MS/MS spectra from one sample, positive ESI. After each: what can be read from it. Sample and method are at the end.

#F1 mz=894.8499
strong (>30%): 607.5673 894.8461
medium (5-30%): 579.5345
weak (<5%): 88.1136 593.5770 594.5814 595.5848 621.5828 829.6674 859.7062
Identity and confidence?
Fragment formulas: 621.5828 C40H77O4+, 607.5673 C39H75O4+, 594.5814 C38H76NO3+, 579.5345 C37H71O4+. The ion is C56H112NO6+. Class: Glycerolipids. (p = 1.00). RT 671 s.

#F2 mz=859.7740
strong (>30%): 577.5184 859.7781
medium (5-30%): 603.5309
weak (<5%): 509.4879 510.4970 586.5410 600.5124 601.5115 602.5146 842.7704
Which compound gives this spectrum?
Peaks explained: 603.5309 C39H71O4+, 577.5184 C37H69O4+. Ion formula probably C55H103O6+. RT 637 s.

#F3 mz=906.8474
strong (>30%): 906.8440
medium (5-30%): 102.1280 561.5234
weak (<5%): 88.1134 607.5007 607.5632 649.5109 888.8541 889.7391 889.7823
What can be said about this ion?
The ion is C57H112NO6+. (p = 0.95). RT 622 s.

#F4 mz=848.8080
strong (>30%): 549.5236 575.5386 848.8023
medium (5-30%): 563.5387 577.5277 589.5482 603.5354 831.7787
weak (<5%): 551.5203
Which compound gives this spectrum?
Fragment formulas: 575.5386 C38H71O3+, 549.5236 C36H69O3+. C54H106NO5+; most likely C54H102O5 as [M+NH4]+. No structure assigned. Class: Glycerolipids. (p = 0.97). RT 650 s.

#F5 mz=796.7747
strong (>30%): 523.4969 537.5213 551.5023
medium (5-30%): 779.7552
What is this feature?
The ion is C50H102NO5+. Class: Glycerolipids. (p = 1.00). RT 649 s.

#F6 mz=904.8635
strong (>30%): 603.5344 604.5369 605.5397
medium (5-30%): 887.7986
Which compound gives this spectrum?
Unassigned. RT 635 s.

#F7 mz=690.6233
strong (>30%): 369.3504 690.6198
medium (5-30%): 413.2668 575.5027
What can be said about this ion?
The ion is C47H80NO2+. Class: Steroids and steroid derivatives. (p = 1.00). RT 640 s.

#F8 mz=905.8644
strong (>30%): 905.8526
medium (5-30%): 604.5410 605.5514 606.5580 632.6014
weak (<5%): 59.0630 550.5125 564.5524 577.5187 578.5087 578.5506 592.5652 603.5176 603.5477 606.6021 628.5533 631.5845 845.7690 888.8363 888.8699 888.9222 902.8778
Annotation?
The ion is C57H113N2O5+. Another ion of the same compound would help confirm this. (p = 0.96). RT 674 s.

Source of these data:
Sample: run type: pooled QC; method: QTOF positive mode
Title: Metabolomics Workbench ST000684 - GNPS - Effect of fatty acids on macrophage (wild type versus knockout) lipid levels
Keywords: Metabolomics Workbench, ST000684, MS analysis
